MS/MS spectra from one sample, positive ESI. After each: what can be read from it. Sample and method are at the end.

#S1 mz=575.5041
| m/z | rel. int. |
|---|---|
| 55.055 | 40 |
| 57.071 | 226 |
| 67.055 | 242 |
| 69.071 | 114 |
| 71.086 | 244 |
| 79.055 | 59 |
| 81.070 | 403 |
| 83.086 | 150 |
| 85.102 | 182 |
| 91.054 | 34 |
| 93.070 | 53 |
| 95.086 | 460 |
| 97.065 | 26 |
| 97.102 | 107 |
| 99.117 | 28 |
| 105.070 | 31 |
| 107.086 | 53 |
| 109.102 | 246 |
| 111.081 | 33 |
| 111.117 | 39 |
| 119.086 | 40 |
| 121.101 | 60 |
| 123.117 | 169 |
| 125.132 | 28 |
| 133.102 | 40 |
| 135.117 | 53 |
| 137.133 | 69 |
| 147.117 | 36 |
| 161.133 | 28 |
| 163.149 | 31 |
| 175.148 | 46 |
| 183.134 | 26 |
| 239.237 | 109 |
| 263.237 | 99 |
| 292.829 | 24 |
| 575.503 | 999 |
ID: Ion C37H67O4+, likely [M+H-H2O]+ of C37H68O5; structure open. Likely class: Glycerolipids. Elutes at 6.6 min.
Peak formulas, by exact mass: 55.055: C4H7+ | 57.071: C4H9+ | 67.055: C5H7+ | 69.071: C5H9+ | 71.086: C5H11+ | 79.055: C6H7+ | 81.070: C6H9+ | 83.086: C6H11+ | 85.102: C6H13+ | 91.054: C7H7+ | 93.070: C7H9+ | 95.086: C7H11+ | 97.065: C6H9O+ | 97.102: C7H13+ | 99.117: C7H15+ | 105.070: C8H9+ | 107.086: C8H11+ | 109.102: C8H13+ | 111.081: C7H11O+ | 111.117: C8H15+ | 119.086: C9H11+ | 121.101: C9H13+ | 123.117: C9H15+ | 125.132: C9H17+ | 133.102: C10H13+ | 135.117: C10H15+ | 137.133: C10H17+ | 147.117: C11H15+ | 161.133: C12H17+ | 163.149: C12H19+ | 175.148: C13H19+ | 239.237: C16H31O+ | 263.237: C18H31O+ | 575.503: C37H67O4+ (precursor)

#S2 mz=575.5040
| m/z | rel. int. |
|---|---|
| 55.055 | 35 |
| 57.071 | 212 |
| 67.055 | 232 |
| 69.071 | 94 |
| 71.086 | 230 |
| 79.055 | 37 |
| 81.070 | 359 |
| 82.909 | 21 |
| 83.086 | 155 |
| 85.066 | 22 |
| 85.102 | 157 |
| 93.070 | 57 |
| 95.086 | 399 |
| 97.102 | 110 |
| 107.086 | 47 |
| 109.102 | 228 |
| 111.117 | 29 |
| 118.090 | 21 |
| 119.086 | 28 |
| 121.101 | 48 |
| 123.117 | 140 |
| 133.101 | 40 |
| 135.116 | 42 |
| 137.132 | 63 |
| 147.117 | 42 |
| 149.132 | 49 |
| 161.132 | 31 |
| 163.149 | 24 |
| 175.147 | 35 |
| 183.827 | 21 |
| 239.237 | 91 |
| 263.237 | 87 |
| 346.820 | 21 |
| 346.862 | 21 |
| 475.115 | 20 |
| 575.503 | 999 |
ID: Ion C37H67O4+, likely [M+H-H2O]+ of C37H68O5; structure open. Likely class: Glycerolipids. Elutes at 6.7 min.
Peak formulas, by exact mass: 55.055: C4H7+ | 57.071: C4H9+ | 67.055: C5H7+ | 69.071: C5H9+ | 71.086: C5H11+ | 79.055: C6H7+ | 81.070: C6H9+ | 83.086: C6H11+ | 85.066: C5H9O+ | 85.102: C6H13+ | 93.070: C7H9+ | 95.086: C7H11+ | 97.102: C7H13+ | 107.086: C8H11+ | 109.102: C8H13+ | 111.117: C8H15+ | 119.086: C9H11+ | 121.101: C9H13+ | 123.117: C9H15+ | 133.101: C10H13+ | 135.116: C10H15+ | 137.132: C10H17+ | 147.117: C11H15+ | 149.132: C11H17+ | 161.132: C12H17+ | 163.149: C12H19+ | 175.147: C13H19+ | 239.237: C16H31O+ | 263.237: C18H31O+ | 575.503: C37H67O4+ (precursor)

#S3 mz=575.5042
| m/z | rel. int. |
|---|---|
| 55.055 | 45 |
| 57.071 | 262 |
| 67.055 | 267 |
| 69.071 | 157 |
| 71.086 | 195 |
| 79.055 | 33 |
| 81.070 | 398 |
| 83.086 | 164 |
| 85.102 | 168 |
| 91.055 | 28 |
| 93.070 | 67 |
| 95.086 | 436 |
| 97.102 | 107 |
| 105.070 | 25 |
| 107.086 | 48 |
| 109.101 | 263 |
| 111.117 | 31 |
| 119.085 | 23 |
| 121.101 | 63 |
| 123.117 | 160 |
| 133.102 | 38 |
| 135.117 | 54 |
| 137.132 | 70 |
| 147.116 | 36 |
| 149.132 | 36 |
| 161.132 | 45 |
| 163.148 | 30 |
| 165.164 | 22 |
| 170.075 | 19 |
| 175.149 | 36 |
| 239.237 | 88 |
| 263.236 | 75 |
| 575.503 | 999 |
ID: Ion C37H67O4+, likely [M+H-H2O]+ of C37H68O5; structure open. Elutes at 6.7 min.
Peak formulas, by exact mass: 55.055: C4H7+ | 57.071: C4H9+ | 67.055: C5H7+ | 69.071: C5H9+ | 71.086: C5H11+ | 79.055: C6H7+ | 81.070: C6H9+ | 83.086: C6H11+ | 85.102: C6H13+ | 91.055: C7H7+ | 93.070: C7H9+ | 95.086: C7H11+ | 97.102: C7H13+ | 105.070: C8H9+ | 107.086: C8H11+ | 109.101: C8H13+ | 111.117: C8H15+ | 119.085: C9H11+ | 121.101: C9H13+ | 123.117: C9H15+ | 133.102: C10H13+ | 135.117: C10H15+ | 137.132: C10H17+ | 147.116: C11H15+ | 149.132: C11H17+ | 161.132: C12H17+ | 163.148: C12H19+ | 165.164: C12H21+ | 175.149: C13H19+ | 239.237: C16H31O+ | 263.236: C18H31O+ | 575.503: C37H67O4+ (precursor)

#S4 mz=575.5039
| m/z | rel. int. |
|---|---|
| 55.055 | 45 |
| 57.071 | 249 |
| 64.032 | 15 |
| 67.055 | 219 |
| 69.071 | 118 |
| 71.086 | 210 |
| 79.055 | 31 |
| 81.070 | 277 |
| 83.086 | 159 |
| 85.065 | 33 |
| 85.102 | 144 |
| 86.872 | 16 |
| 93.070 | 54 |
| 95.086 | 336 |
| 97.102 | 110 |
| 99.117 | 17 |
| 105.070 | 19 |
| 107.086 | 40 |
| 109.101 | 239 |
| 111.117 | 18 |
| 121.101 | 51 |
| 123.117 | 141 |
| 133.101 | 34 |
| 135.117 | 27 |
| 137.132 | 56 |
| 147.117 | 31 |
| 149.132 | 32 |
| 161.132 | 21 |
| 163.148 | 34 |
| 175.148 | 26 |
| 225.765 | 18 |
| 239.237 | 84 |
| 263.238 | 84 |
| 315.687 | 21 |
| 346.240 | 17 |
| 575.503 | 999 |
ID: Ion C37H67O4+, likely [M+H-H2O]+ of C37H68O5; structure open. Elutes at 6.7 min.
Peak formulas, by exact mass: 55.055: C4H7+ | 57.071: C4H9+ | 67.055: C5H7+ | 69.071: C5H9+ | 71.086: C5H11+ | 79.055: C6H7+ | 81.070: C6H9+ | 83.086: C6H11+ | 85.065: C5H9O+ | 85.102: C6H13+ | 93.070: C7H9+ | 95.086: C7H11+ | 97.102: C7H13+ | 99.117: C7H15+ | 105.070: C8H9+ | 107.086: C8H11+ | 109.101: C8H13+ | 111.117: C8H15+ | 121.101: C9H13+ | 123.117: C9H15+ | 133.101: C10H13+ | 135.117: C10H15+ | 137.132: C10H17+ | 147.117: C11H15+ | 149.132: C11H17+ | 161.132: C12H17+ | 163.148: C12H19+ | 175.148: C13H19+ | 239.237: C16H31O+ | 263.238: C18H31O+ | 575.503: C37H67O4+ (precursor)

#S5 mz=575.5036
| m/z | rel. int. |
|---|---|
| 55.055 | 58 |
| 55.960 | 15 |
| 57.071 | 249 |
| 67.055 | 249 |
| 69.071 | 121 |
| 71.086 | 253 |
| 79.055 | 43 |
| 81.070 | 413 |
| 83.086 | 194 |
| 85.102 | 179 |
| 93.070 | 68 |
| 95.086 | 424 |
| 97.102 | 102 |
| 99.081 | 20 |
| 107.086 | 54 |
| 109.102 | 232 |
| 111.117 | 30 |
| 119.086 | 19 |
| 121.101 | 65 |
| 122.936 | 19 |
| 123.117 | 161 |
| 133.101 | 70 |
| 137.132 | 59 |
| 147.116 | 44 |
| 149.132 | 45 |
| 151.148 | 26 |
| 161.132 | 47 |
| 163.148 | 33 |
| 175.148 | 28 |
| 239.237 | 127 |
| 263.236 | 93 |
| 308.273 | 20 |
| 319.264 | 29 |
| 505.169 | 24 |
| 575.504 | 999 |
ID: Ion C37H67O4+, likely [M+H-H2O]+ of C37H68O5; structure open. Elutes at 6.7 min.
Peak formulas, by exact mass: 55.055: C4H7+ | 57.071: C4H9+ | 67.055: C5H7+ | 69.071: C5H9+ | 71.086: C5H11+ | 79.055: C6H7+ | 81.070: C6H9+ | 83.086: C6H11+ | 85.102: C6H13+ | 93.070: C7H9+ | 95.086: C7H11+ | 97.102: C7H13+ | 99.081: C6H11O+ | 107.086: C8H11+ | 109.102: C8H13+ | 111.117: C8H15+ | 119.086: C9H11+ | 121.101: C9H13+ | 123.117: C9H15+ | 133.101: C10H13+ | 137.132: C10H17+ | 147.116: C11H15+ | 149.132: C11H17+ | 151.148: C11H19+ | 161.132: C12H17+ | 163.148: C12H19+ | 175.148: C13H19+ | 239.237: C16H31O+ | 263.236: C18H31O+ | 319.264: C21H35O2+ | 575.504: C37H67O4+ (precursor)

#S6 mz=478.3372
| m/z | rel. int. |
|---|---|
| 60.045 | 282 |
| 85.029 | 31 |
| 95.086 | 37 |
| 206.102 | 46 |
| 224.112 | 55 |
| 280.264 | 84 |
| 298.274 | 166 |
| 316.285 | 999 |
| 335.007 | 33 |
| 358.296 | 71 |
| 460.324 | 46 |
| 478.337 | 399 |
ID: Composition C24H48NO8+; not identified further. Elutes at 6.7 min.
Peak formulas, by exact mass: 60.045: C2H6NO+ | 206.102: C8H16NO5+ | 224.112: C8H18NO6+ | 280.264: C18H34NO+ | 298.274: C18H36NO2+ | 316.285: C18H38NO3+ | 358.296: C20H40NO4+ | 478.337: C24H48NO8+ (precursor)

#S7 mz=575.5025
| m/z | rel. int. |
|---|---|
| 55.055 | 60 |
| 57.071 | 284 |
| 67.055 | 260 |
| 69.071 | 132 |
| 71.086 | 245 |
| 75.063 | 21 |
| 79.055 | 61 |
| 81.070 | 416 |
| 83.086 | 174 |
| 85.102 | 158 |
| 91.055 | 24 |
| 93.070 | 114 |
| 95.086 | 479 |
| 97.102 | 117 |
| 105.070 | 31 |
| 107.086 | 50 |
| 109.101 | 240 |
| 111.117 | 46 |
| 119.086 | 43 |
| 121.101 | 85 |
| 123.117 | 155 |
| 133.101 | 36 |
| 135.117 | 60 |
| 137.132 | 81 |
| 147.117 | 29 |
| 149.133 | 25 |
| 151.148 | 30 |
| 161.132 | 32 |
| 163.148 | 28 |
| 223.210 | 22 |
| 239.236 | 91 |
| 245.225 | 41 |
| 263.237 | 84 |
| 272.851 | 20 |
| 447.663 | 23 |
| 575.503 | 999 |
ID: Ion C37H67O4+, likely [M+H-H2O]+ of C37H68O5; structure open. Elutes at 6.7 min.
Peak formulas, by exact mass: 55.055: C4H7+ | 57.071: C4H9+ | 67.055: C5H7+ | 69.071: C5H9+ | 71.086: C5H11+ | 79.055: C6H7+ | 81.070: C6H9+ | 83.086: C6H11+ | 85.102: C6H13+ | 91.055: C7H7+ | 93.070: C7H9+ | 95.086: C7H11+ | 97.102: C7H13+ | 105.070: C8H9+ | 107.086: C8H11+ | 109.101: C8H13+ | 111.117: C8H15+ | 119.086: C9H11+ | 121.101: C9H13+ | 123.117: C9H15+ | 133.101: C10H13+ | 135.117: C10H15+ | 137.132: C10H17+ | 147.117: C11H15+ | 149.133: C11H17+ | 151.148: C11H19+ | 161.132: C12H17+ | 163.148: C12H19+ | 263.237: C18H31O+ | 575.503: C37H67O4+ (precursor)

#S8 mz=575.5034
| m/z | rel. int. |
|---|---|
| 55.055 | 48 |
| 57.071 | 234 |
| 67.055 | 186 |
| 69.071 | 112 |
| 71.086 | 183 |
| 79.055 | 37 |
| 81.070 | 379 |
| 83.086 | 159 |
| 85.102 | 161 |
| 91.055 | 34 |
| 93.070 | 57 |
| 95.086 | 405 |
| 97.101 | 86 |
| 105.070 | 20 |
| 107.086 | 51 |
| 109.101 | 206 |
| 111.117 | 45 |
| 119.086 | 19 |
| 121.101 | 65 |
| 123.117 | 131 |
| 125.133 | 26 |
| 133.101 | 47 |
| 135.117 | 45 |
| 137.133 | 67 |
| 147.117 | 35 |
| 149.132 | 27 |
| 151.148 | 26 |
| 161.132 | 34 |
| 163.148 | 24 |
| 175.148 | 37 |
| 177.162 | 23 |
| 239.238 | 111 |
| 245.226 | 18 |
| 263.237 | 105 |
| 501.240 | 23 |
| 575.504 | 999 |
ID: Ion C37H67O4+, likely [M+H-H2O]+ of C37H68O5; structure open. Elutes at 6.7 min.
Peak formulas, by exact mass: 55.055: C4H7+ | 57.071: C4H9+ | 67.055: C5H7+ | 69.071: C5H9+ | 71.086: C5H11+ | 79.055: C6H7+ | 81.070: C6H9+ | 83.086: C6H11+ | 85.102: C6H13+ | 91.055: C7H7+ | 93.070: C7H9+ | 95.086: C7H11+ | 97.101: C7H13+ | 105.070: C8H9+ | 107.086: C8H11+ | 109.101: C8H13+ | 111.117: C8H15+ | 119.086: C9H11+ | 121.101: C9H13+ | 123.117: C9H15+ | 125.133: C9H17+ | 133.101: C10H13+ | 135.117: C10H15+ | 137.133: C10H17+ | 147.117: C11H15+ | 149.132: C11H17+ | 151.148: C11H19+ | 161.132: C12H17+ | 163.148: C12H19+ | 175.148: C13H19+ | 239.238: C16H31O+ | 245.226: C18H29+ | 263.237: C18H31O+ | 575.504: C37H67O4+ (precursor)

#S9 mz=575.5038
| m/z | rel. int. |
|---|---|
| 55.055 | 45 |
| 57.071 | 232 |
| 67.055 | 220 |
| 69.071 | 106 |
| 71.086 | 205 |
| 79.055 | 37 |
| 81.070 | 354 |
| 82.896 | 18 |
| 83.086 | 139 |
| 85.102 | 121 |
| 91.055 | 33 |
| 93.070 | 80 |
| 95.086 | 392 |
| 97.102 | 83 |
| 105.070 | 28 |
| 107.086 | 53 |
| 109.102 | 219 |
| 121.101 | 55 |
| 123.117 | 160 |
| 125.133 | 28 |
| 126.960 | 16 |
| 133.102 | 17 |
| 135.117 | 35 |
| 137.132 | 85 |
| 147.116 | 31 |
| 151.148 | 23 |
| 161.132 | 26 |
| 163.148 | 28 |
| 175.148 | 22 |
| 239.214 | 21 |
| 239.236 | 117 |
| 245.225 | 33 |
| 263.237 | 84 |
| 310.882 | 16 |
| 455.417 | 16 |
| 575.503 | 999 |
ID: Ion C37H67O4+, likely [M+H-H2O]+ of C37H68O5; structure open. Elutes at 6.8 min.
Peak formulas, by exact mass: 55.055: C4H7+ | 57.071: C4H9+ | 67.055: C5H7+ | 69.071: C5H9+ | 71.086: C5H11+ | 79.055: C6H7+ | 81.070: C6H9+ | 83.086: C6H11+ | 85.102: C6H13+ | 91.055: C7H7+ | 93.070: C7H9+ | 95.086: C7H11+ | 97.102: C7H13+ | 105.070: C8H9+ | 107.086: C8H11+ | 109.102: C8H13+ | 121.101: C9H13+ | 123.117: C9H15+ | 125.133: C9H17+ | 133.102: C10H13+ | 135.117: C10H15+ | 137.132: C10H17+ | 147.116: C11H15+ | 151.148: C11H19+ | 161.132: C12H17+ | 163.148: C12H19+ | 175.148: C13H19+ | 239.236: C16H31O+ | 263.237: C18H31O+ | 575.503: C37H67O4+ (precursor)

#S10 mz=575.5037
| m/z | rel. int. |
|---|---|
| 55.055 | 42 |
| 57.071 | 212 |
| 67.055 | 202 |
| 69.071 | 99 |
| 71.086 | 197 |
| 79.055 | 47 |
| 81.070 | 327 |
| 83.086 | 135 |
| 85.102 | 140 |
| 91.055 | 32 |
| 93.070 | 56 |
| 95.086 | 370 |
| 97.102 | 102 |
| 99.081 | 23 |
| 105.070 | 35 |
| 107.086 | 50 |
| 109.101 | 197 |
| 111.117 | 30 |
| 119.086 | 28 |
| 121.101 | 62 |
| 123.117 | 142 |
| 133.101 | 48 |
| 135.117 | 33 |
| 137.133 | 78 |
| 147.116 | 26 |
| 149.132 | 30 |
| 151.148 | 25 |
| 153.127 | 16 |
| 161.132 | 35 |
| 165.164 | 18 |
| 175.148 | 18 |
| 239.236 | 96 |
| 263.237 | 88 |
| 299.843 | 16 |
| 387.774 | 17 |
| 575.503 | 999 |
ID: Ion C37H67O4+, likely [M+H-H2O]+ of C37H68O5; structure open. Likely class: Glycerolipids. Elutes at 6.8 min.
Peak formulas, by exact mass: 55.055: C4H7+ | 57.071: C4H9+ | 67.055: C5H7+ | 69.071: C5H9+ | 71.086: C5H11+ | 79.055: C6H7+ | 81.070: C6H9+ | 83.086: C6H11+ | 85.102: C6H13+ | 91.055: C7H7+ | 93.070: C7H9+ | 95.086: C7H11+ | 97.102: C7H13+ | 99.081: C6H11O+ | 105.070: C8H9+ | 107.086: C8H11+ | 109.101: C8H13+ | 111.117: C8H15+ | 119.086: C9H11+ | 121.101: C9H13+ | 123.117: C9H15+ | 133.101: C10H13+ | 135.117: C10H15+ | 137.133: C10H17+ | 147.116: C11H15+ | 149.132: C11H17+ | 151.148: C11H19+ | 161.132: C12H17+ | 165.164: C12H21+ | 175.148: C13H19+ | 239.236: C16H31O+ | 263.237: C18H31O+ | 575.503: C37H67O4+ (precursor)

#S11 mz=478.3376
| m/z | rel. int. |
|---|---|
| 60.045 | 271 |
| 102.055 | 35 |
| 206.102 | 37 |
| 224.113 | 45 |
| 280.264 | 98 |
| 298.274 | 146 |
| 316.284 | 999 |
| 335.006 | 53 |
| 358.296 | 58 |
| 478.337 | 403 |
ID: Composition C24H48NO8+; not identified further. Elutes at 6.8 min.
Peak formulas, by exact mass: 60.045: C2H6NO+ | 224.113: C8H18NO6+ | 280.264: C18H34NO+ | 298.274: C18H36NO2+ | 316.284: C18H38NO3+ | 358.296: C20H40NO4+ | 478.337: C24H48NO8+ (precursor)

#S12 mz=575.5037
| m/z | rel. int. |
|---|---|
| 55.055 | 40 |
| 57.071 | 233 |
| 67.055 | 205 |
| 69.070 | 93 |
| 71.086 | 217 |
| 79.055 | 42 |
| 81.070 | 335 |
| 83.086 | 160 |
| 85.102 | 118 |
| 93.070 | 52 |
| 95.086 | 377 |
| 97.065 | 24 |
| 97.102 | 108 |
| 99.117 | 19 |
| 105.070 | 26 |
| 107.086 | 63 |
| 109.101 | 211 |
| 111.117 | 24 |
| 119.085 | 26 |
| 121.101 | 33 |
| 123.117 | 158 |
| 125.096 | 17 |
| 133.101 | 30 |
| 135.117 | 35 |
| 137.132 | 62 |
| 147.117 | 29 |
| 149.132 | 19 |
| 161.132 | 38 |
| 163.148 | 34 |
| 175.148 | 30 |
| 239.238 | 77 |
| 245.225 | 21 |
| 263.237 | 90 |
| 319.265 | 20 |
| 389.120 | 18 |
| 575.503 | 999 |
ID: Ion C37H67O4+, likely [M+H-H2O]+ of C37H68O5; structure open. Elutes at 6.8 min.
Peak formulas, by exact mass: 55.055: C4H7+ | 57.071: C4H9+ | 67.055: C5H7+ | 69.070: C5H9+ | 71.086: C5H11+ | 79.055: C6H7+ | 81.070: C6H9+ | 83.086: C6H11+ | 85.102: C6H13+ | 93.070: C7H9+ | 95.086: C7H11+ | 97.065: C6H9O+ | 97.102: C7H13+ | 99.117: C7H15+ | 105.070: C8H9+ | 107.086: C8H11+ | 109.101: C8H13+ | 111.117: C8H15+ | 119.085: C9H11+ | 121.101: C9H13+ | 123.117: C9H15+ | 125.096: C8H13O+ | 133.101: C10H13+ | 135.117: C10H15+ | 137.132: C10H17+ | 147.117: C11H15+ | 149.132: C11H17+ | 161.132: C12H17+ | 163.148: C12H19+ | 175.148: C13H19+ | 239.238: C16H31O+ | 245.225: C18H29+ | 263.237: C18H31O+ | 575.503: C37H67O4+ (precursor)

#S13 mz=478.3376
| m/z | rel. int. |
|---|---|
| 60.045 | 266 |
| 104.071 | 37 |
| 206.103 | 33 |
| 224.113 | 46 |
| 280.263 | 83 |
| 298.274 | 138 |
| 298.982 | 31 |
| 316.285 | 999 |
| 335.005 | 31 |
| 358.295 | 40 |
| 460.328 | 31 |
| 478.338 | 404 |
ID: Composition C24H48NO8+; not identified further. Likely class: Sphingolipids. Elutes at 6.8 min.
Peak formulas, by exact mass: 60.045: C2H6NO+ | 224.113: C8H18NO6+ | 280.263: C18H34NO+ | 298.274: C18H36NO2+ | 316.285: C18H38NO3+ | 478.338: C24H48NO8+ (precursor)

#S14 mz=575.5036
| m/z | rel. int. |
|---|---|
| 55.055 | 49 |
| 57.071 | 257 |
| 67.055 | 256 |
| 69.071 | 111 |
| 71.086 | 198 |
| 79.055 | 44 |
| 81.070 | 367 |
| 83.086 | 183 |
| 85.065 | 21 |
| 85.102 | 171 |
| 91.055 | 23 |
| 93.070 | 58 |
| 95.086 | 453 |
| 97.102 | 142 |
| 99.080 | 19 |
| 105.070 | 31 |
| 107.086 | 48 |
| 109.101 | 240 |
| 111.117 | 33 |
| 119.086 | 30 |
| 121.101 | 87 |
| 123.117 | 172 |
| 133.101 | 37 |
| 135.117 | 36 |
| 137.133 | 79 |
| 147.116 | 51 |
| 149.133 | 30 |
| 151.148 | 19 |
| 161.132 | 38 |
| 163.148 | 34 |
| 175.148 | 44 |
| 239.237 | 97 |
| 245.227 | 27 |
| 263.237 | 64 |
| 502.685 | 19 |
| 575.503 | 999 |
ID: Ion C37H67O4+, likely [M+H-H2O]+ of C37H68O5; structure open. Likely class: Glycerolipids. Elutes at 6.8 min.
Peak formulas, by exact mass: 55.055: C4H7+ | 57.071: C4H9+ | 67.055: C5H7+ | 69.071: C5H9+ | 71.086: C5H11+ | 79.055: C6H7+ | 81.070: C6H9+ | 83.086: C6H11+ | 85.065: C5H9O+ | 85.102: C6H13+ | 91.055: C7H7+ | 93.070: C7H9+ | 95.086: C7H11+ | 97.102: C7H13+ | 99.080: C6H11O+ | 105.070: C8H9+ | 107.086: C8H11+ | 109.101: C8H13+ | 111.117: C8H15+ | 119.086: C9H11+ | 121.101: C9H13+ | 123.117: C9H15+ | 133.101: C10H13+ | 135.117: C10H15+ | 137.133: C10H17+ | 147.116: C11H15+ | 149.133: C11H17+ | 151.148: C11H19+ | 161.132: C12H17+ | 163.148: C12H19+ | 175.148: C13H19+ | 239.237: C16H31O+ | 245.227: C18H29+ | 263.237: C18H31O+ | 575.503: C37H67O4+ (precursor)

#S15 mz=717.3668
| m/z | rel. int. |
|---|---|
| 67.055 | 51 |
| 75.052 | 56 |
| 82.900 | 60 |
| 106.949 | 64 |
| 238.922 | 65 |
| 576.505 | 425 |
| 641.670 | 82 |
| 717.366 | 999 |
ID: Unassigned. Elutes at 6.8 min.

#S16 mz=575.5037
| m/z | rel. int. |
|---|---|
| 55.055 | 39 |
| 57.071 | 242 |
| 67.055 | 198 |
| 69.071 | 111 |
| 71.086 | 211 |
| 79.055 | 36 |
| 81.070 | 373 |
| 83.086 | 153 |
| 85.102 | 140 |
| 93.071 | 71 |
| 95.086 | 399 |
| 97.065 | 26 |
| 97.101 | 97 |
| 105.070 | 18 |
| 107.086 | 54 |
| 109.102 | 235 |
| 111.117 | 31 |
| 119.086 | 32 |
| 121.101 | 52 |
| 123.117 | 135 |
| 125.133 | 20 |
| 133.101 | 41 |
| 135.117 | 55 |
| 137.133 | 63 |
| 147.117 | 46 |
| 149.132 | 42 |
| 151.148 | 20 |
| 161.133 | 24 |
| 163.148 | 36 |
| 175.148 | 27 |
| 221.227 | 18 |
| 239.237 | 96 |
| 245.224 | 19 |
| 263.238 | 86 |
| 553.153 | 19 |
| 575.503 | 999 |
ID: Ion C37H67O4+, likely [M+H-H2O]+ of C37H68O5; structure open. Elutes at 6.8 min.
Peak formulas, by exact mass: 55.055: C4H7+ | 57.071: C4H9+ | 67.055: C5H7+ | 69.071: C5H9+ | 71.086: C5H11+ | 79.055: C6H7+ | 81.070: C6H9+ | 83.086: C6H11+ | 85.102: C6H13+ | 93.071: C7H9+ | 95.086: C7H11+ | 97.065: C6H9O+ | 97.101: C7H13+ | 105.070: C8H9+ | 107.086: C8H11+ | 109.102: C8H13+ | 111.117: C8H15+ | 119.086: C9H11+ | 121.101: C9H13+ | 123.117: C9H15+ | 125.133: C9H17+ | 133.101: C10H13+ | 135.117: C10H15+ | 137.133: C10H17+ | 147.117: C11H15+ | 149.132: C11H17+ | 151.148: C11H19+ | 161.133: C12H17+ | 163.148: C12H19+ | 175.148: C13H19+ | 221.227: C16H29+ | 239.237: C16H31O+ | 263.238: C18H31O+ | 575.503: C37H67O4+ (precursor)

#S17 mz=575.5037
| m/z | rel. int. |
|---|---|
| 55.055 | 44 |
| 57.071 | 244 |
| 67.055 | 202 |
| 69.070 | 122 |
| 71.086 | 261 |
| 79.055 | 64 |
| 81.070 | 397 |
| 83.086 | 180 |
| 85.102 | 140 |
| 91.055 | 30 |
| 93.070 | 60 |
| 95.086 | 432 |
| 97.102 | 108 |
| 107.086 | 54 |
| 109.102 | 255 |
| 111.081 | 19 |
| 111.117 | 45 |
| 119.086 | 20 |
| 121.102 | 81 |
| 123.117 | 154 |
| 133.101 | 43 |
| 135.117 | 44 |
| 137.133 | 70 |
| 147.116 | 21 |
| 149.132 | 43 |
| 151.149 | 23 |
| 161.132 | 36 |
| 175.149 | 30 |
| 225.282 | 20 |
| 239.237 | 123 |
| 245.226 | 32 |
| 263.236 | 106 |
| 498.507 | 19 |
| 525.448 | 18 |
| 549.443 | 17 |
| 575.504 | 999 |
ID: Ion C37H67O4+, likely [M+H-H2O]+ of C37H68O5; structure open. Elutes at 6.8 min.
Peak formulas, by exact mass: 55.055: C4H7+ | 57.071: C4H9+ | 67.055: C5H7+ | 69.070: C5H9+ | 71.086: C5H11+ | 79.055: C6H7+ | 81.070: C6H9+ | 83.086: C6H11+ | 85.102: C6H13+ | 91.055: C7H7+ | 93.070: C7H9+ | 95.086: C7H11+ | 97.102: C7H13+ | 107.086: C8H11+ | 109.102: C8H13+ | 111.081: C7H11O+ | 111.117: C8H15+ | 119.086: C9H11+ | 121.102: C9H13+ | 123.117: C9H15+ | 133.101: C10H13+ | 135.117: C10H15+ | 137.133: C10H17+ | 147.116: C11H15+ | 149.132: C11H17+ | 151.149: C11H19+ | 161.132: C12H17+ | 175.149: C13H19+ | 239.237: C16H31O+ | 245.226: C18H29+ | 263.236: C18H31O+ | 575.504: C37H67O4+ (precursor)

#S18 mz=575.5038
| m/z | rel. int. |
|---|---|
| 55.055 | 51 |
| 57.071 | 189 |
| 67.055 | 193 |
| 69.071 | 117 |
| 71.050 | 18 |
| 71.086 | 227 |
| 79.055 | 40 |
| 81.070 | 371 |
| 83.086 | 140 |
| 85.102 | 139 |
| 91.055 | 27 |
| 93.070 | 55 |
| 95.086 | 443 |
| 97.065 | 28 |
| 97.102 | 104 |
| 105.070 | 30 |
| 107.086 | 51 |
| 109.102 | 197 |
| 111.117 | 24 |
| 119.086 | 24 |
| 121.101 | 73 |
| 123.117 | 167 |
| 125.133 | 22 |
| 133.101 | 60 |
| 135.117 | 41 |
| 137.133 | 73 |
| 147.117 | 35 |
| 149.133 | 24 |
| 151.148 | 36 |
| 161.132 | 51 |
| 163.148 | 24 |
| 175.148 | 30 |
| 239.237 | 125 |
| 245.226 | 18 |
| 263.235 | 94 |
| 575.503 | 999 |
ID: Ion C37H67O4+, likely [M+H-H2O]+ of C37H68O5; structure open. Elutes at 6.8 min.
Peak formulas, by exact mass: 55.055: C4H7+ | 57.071: C4H9+ | 67.055: C5H7+ | 69.071: C5H9+ | 71.050: C4H7O+ | 71.086: C5H11+ | 79.055: C6H7+ | 81.070: C6H9+ | 83.086: C6H11+ | 85.102: C6H13+ | 91.055: C7H7+ | 93.070: C7H9+ | 95.086: C7H11+ | 97.065: C6H9O+ | 97.102: C7H13+ | 105.070: C8H9+ | 107.086: C8H11+ | 109.102: C8H13+ | 111.117: C8H15+ | 119.086: C9H11+ | 121.101: C9H13+ | 123.117: C9H15+ | 125.133: C9H17+ | 133.101: C10H13+ | 135.117: C10H15+ | 137.133: C10H17+ | 147.117: C11H15+ | 149.133: C11H17+ | 151.148: C11H19+ | 161.132: C12H17+ | 163.148: C12H19+ | 175.148: C13H19+ | 239.237: C16H31O+ | 245.226: C18H29+ | 575.503: C37H67O4+ (precursor)

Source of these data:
Organism or sample type: Lathyrus oleraceus
Mass spectrometer: Orbitrap Fusion
Sample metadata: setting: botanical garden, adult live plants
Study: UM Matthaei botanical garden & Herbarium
